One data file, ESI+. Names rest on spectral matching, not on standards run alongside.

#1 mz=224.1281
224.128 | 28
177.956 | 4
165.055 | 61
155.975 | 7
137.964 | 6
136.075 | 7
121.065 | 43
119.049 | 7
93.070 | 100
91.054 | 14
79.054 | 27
Ion formula C12H18NO3+; adduct and structure open. Estimated probability 1.00. Eluted at 5.7 min.
Candidates for C12H18NO3 [M]+, with the chance of each: tyrosine betaine, C[N+](C)(C)C(Cc1ccc(O)cc1)C(=O)O 10% | C[N+](C)(C)CC(OC(=O)O)c1ccccc1 (in silico) 5% | other 85%
Assigned peaks: 79.054 C6H7+ | 91.054 C7H7+ | 93.070 C7H9+ | 119.049 C8H7O+ | 121.065 C8H9O+ | 136.075 C8H10NO+ loss of C4H8O2 | 165.055 C9H9O3+ loss of C3H9N | 224.128 C12H18NO3+ precursor

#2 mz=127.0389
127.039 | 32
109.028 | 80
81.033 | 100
Ion formula C6H7O3+; adduct and structure open. Estimated probability 1.00. Eluted at 5.5 min.
Assigned peaks: 81.033 C5H5O+ loss of CH2O2 | 109.028 C6H5O2+ loss of H2O | 127.039 C6H7O3+ precursor

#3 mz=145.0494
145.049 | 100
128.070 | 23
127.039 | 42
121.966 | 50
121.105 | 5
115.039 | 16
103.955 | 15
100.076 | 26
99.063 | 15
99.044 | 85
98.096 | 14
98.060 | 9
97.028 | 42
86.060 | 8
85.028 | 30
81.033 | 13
Ion formula C6H9O4+; adduct and structure open. Another ion of the same compound would help confirm this. Estimated probability 0.97. Eluted at 5.4 min.
Assigned peaks: 81.033 C5H5O+ loss of CH2O2 + H2O | 85.028 C4H5O2+ loss of C2H4O2 | 97.028 C5H5O2+ loss of CH4O2 | 99.044 C5H7O2+ loss of CH2O2 | 115.039 C5H7O3+ loss of CH2O | 127.039 C6H7O3+ loss of H2O | 145.049 C6H9O4+ precursor

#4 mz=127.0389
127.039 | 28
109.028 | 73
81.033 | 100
Ion formula C6H7O3+; adduct and structure open. Estimated probability 1.00. Eluted at 5.4 min.
Assigned peaks: 81.033 C5H5O+ loss of CH2O2 | 109.028 C6H5O2+ loss of H2O | 127.039 C6H7O3+ precursor

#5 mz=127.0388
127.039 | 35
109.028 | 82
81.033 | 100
Ion formula C6H7O3+; adduct and structure open. Class: Phenols. Estimated probability 1.00. Eluted at 5.7 min.
Assigned peaks: 81.033 C5H5O+ loss of CH2O2 | 109.028 C6H5O2+ loss of H2O | 127.039 C6H7O3+ precursor

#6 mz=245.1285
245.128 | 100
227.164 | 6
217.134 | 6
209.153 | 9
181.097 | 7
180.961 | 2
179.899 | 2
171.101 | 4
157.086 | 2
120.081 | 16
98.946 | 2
C14H17N2O2+; most likely C14H16N2O2 as [M+H]+. No structure assigned. Estimated probability 0.95. Eluted at 5.7 min.
Candidates for C14H16N2O2 [M+H]+, with the chance of each: cyclo(L-Phe-D-Pro), O=C1NC(Cc2ccccc2)C(=O)N2CCCC12 27% | CC1C(=O)N2CCCC2C(=O)N1c1ccccc1 3% | other 70%
Assigned peaks: 120.081 C8H10N+ | 181.097 C9H13N2O2+ loss of C5H4 | 217.134 C13H17N2O+ loss of CO | 245.128 C14H17N2O2+ precursor

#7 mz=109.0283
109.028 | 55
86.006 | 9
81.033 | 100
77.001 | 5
Ion formula C6H5O2+; adduct and structure open. Estimated probability 1.00. Eluted at 5.6 min.
Candidates, with the chance of each: 1,2-Benzoquinone, O=C1C=CC=CC1=O as [M+H]+ 30% | 1,4-benzoquinone, O=C1C=CC(=O)C=C1 as [M+H]+ 20% | 5-Hydroxymethyl-2-furancarboxaldehyde, O=Cc1ccc(CO)o1 as [M+H-H2O]+ 5% | Hydroxyquinol, Oc1ccc(O)c(O)c1 as [M+H-H2O]+ 4% | other 41%
Assigned peaks: 81.033 C5H5O+ loss of CO | 109.028 C6H5O2+ precursor

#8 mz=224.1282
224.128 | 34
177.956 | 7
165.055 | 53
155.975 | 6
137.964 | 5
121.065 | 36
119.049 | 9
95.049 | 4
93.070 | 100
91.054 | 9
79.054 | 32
Ion formula C12H18NO3+; adduct and structure open. Estimated probability 1.00. Eluted at 5.5 min.
Candidates for C12H18NO3 [M]+, with the chance of each: tyrosine betaine, C[N+](C)(C)C(Cc1ccc(O)cc1)C(=O)O 10% | C[N+](C)(C)CC(OC(=O)O)c1ccccc1 (in silico) 5% | other 85%
Assigned peaks: 79.054 C6H7+ | 91.054 C7H7+ | 93.070 C7H9+ | 95.049 C6H7O+ | 119.049 C8H7O+ | 121.065 C8H9O+ | 165.055 C9H9O3+ loss of C3H9N | 224.128 C12H18NO3+ precursor

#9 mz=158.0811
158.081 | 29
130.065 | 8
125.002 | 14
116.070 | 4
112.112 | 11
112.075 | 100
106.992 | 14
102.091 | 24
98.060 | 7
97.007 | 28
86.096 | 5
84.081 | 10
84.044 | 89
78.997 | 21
Ion formula C7H12NO3+; adduct and structure open. Estimated probability 0.99. Eluted at 5.3 min.
Assigned peaks: 84.044 C4H6NO+ loss of C3H6O2 | 84.081 C5H10N+ loss of C2H2O3 | 86.096 C5H12N+ loss of C2O3 | 98.060 C5H8NO+ loss of C2H4O2 | 102.091 C5H12NO+ loss of C2O2 | 112.075 C6H10NO+ loss of CH2O2 | 116.070 C5H10NO2+ loss of C2H2O | 158.081 C7H12NO3+ precursor

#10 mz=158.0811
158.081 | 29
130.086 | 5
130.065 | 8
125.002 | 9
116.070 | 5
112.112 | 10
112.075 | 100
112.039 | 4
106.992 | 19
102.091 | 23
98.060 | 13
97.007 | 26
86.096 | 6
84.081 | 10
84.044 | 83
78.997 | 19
Ion formula C7H12NO3+; adduct and structure open. Estimated probability 1.00. Eluted at 5.6 min.
Candidates, with the chance of each: 2-(ethylamino)pentanedioic acid, CCNC(CCC(=O)O)C(=O)O as [M+H-H2O]+ 10% | 1-ethyl-5-oxopyrrolidine-2-carboxylic acid, CCN1C(=O)CCC1C(=O)O as [M+H]+ 6% | other 84%
Assigned peaks: 84.044 C4H6NO+ loss of C3H6O2 | 84.081 C5H10N+ loss of C2H2O3 | 86.096 C5H12N+ loss of C2O3 | 98.060 C5H8NO+ loss of C2H4O2 | 102.091 C5H12NO+ loss of C2O2 | 112.039 C5H6NO2+ loss of C2H6O | 112.075 C6H10NO+ loss of CH2O2 | 116.070 C5H10NO2+ loss of C2H2O | 130.086 C6H12NO2+ loss of CO | 158.081 C7H12NO3+ precursor

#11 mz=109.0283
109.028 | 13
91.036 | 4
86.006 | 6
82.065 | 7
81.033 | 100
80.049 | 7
Ion formula C6H5O2+; adduct and structure open. Estimated probability 1.00. Eluted at 5.5 min.
Candidates, with the chance of each: 1,2-Benzoquinone, O=C1C=CC=CC1=O as [M+H]+ 30% | 1,4-benzoquinone, O=C1C=CC(=O)C=C1 as [M+H]+ 20% | 5-Hydroxymethyl-2-furancarboxaldehyde, O=Cc1ccc(CO)o1 as [M+H-H2O]+ 5% | Hydroxyquinol, Oc1ccc(O)c(O)c1 as [M+H-H2O]+ 4% | other 41%
Assigned peaks: 81.033 C5H5O+ loss of CO | 109.028 C6H5O2+ precursor

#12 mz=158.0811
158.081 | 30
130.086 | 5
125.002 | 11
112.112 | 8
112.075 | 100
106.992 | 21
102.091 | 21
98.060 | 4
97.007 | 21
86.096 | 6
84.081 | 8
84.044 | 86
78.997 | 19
Ion formula C7H12NO3+; adduct and structure open. Estimated probability 1.00. Eluted at 5.4 min.
Candidates, with the chance of each: 2-(ethylamino)pentanedioic acid, CCNC(CCC(=O)O)C(=O)O as [M+H-H2O]+ 10% | 1-ethyl-5-oxopyrrolidine-2-carboxylic acid, CCN1C(=O)CCC1C(=O)O as [M+H]+ 6% | other 84%
Assigned peaks: 84.044 C4H6NO+ loss of C3H6O2 | 84.081 C5H10N+ loss of C2H2O3 | 86.096 C5H12N+ loss of C2O3 | 98.060 C5H8NO+ loss of C2H4O2 | 102.091 C5H12NO+ loss of C2O2 | 112.075 C6H10NO+ loss of CH2O2 | 130.086 C6H12NO2+ loss of CO | 158.081 C7H12NO3+ precursor

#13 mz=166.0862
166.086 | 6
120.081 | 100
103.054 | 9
Phenylalanine, C9H11NO2, [M+H]+, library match (level 2). SMILES NC(Cc1ccccc1)C(=O)O. Eluted at 5.6 min.
Assigned peaks: 103.054 C8H7+ loss of CH5NO2 | 120.081 C8H10N+ loss of CH2O2 | 166.086 C9H12NO2+ precursor

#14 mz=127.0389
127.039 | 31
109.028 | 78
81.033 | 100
Ion formula C6H7O3+; adduct and structure open. Estimated probability 1.00. Eluted at 5.4 min.
Assigned peaks: 81.033 C5H5O+ loss of CH2O2 | 109.028 C6H5O2+ loss of H2O | 127.039 C6H7O3+ precursor

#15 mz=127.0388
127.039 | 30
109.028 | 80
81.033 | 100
Ion formula C6H7O3+; adduct and structure open. Estimated probability 1.00. Eluted at 5.6 min.
Assigned peaks: 81.033 C5H5O+ loss of CH2O2 | 109.028 C6H5O2+ loss of H2O | 127.039 C6H7O3+ precursor

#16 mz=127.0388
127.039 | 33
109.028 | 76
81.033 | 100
Ion formula C6H7O3+; adduct and structure open. Class: Phenols. Estimated probability 1.00. Eluted at 5.6 min.
Assigned peaks: 81.033 C5H5O+ loss of CH2O2 | 109.028 C6H5O2+ loss of H2O | 127.039 C6H7O3+ precursor

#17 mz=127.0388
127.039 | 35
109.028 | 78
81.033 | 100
Ion formula C6H7O3+; adduct and structure open. Estimated probability 1.00. Eluted at 5.8 min.
Assigned peaks: 81.033 C5H5O+ loss of CH2O2 | 109.028 C6H5O2+ loss of H2O | 127.039 C6H7O3+ precursor

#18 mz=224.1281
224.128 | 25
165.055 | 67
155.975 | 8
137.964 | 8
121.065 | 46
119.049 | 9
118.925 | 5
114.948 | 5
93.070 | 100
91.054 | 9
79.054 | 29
Ion formula C12H18NO3+; adduct and structure open. Estimated probability 1.00. Eluted at 5.5 min.
Candidates for C12H18NO3 [M]+, with the chance of each: tyrosine betaine, C[N+](C)(C)C(Cc1ccc(O)cc1)C(=O)O 10% | C[N+](C)(C)CC(OC(=O)O)c1ccccc1 (in silico) 5% | other 85%
Assigned peaks: 79.054 C6H7+ | 91.054 C7H7+ | 93.070 C7H9+ | 119.049 C8H7O+ | 121.065 C8H9O+ | 165.055 C9H9O3+ loss of C3H9N | 224.128 C12H18NO3+ precursor

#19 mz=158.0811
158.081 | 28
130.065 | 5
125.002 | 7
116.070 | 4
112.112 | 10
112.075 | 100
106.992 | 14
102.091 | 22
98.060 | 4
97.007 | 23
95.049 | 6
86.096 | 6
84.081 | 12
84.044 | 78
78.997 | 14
Ion formula C7H12NO3+; adduct and structure open. Class: Carboxylic acids and derivatives. Estimated probability 1.00. Eluted at 5.5 min.
Candidates, with the chance of each: 2-(ethylamino)pentanedioic acid, CCNC(CCC(=O)O)C(=O)O as [M+H-H2O]+ 10% | 1-ethyl-5-oxopyrrolidine-2-carboxylic acid, CCN1C(=O)CCC1C(=O)O as [M+H]+ 6% | other 84%
Assigned peaks: 84.044 C4H6NO+ loss of C3H6O2 | 84.081 C5H10N+ loss of C2H2O3 | 86.096 C5H12N+ loss of C2O3 | 95.049 C6H7O+ loss of CH5NO2 | 98.060 C5H8NO+ loss of C2H4O2 | 102.091 C5H12NO+ loss of C2O2 | 112.075 C6H10NO+ loss of CH2O2 | 116.070 C5H10NO2+ loss of C2H2O | 158.081 C7H12NO3+ precursor

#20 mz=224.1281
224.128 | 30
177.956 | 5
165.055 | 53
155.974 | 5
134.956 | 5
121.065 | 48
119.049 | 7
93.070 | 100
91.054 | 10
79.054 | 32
Ion formula C12H18NO3+; adduct and structure open. Estimated probability 1.00. Eluted at 5.4 min.
Candidates for C12H18NO3 [M]+, with the chance of each: tyrosine betaine, C[N+](C)(C)C(Cc1ccc(O)cc1)C(=O)O 10% | C[N+](C)(C)CC(OC(=O)O)c1ccccc1 (in silico) 5% | other 85%
Assigned peaks: 79.054 C6H7+ | 91.054 C7H7+ | 93.070 C7H9+ | 119.049 C8H7O+ | 121.065 C8H9O+ | 165.055 C9H9O3+ loss of C3H9N | 224.128 C12H18NO3+ precursor

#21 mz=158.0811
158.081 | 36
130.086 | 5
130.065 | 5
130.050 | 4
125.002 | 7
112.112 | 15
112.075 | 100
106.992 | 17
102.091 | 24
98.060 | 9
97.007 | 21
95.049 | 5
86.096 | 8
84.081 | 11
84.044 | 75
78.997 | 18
Ion formula C7H12NO3+; adduct and structure open. Class: Carboxylic acids and derivatives. Estimated probability 1.00. Eluted at 5.7 min.
Candidates, with the chance of each: 2-(ethylamino)pentanedioic acid, CCNC(CCC(=O)O)C(=O)O as [M+H-H2O]+ 10% | 1-ethyl-5-oxopyrrolidine-2-carboxylic acid, CCN1C(=O)CCC1C(=O)O as [M+H]+ 6% | other 84%
Assigned peaks: 84.044 C4H6NO+ loss of C3H6O2 | 84.081 C5H10N+ loss of C2H2O3 | 86.096 C5H12N+ loss of C2O3 | 95.049 C6H7O+ loss of CH5NO2 | 98.060 C5H8NO+ loss of C2H4O2 | 102.091 C5H12NO+ loss of C2O2 | 112.075 C6H10NO+ loss of CH2O2 | 130.050 C5H8NO3+ loss of C2H4 | 130.086 C6H12NO2+ loss of CO | 158.081 C7H12NO3+ precursor

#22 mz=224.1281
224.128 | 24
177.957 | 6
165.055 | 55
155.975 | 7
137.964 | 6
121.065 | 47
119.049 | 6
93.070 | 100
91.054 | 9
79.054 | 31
Ion formula C12H18NO3+; adduct and structure open. Estimated probability 1.00. Eluted at 5.6 min.
Candidates for C12H18NO3 [M]+, with the chance of each: tyrosine betaine, C[N+](C)(C)C(Cc1ccc(O)cc1)C(=O)O 10% | C[N+](C)(C)CC(OC(=O)O)c1ccccc1 (in silico) 5% | other 85%
Assigned peaks: 79.054 C6H7+ | 91.054 C7H7+ | 93.070 C7H9+ | 119.049 C8H7O+ | 121.065 C8H9O+ | 165.055 C9H9O3+ loss of C3H9N | 224.128 C12H18NO3+ precursor

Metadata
Acquired on: Orbitrap Fusion
Preparation in this study: Standard dissolved in DMSO, then diluted with water to 1:4 DMSO:water. Analysed on an Orbitrap Fusion with MS and MS/MS.
Run details: material: globomycin standard; method: positive mode, Orbitrap Fusion; run type: standard
Dataset: Globomycin standard mass spectrums positive and negative mode MS and MS/MS
MassIVE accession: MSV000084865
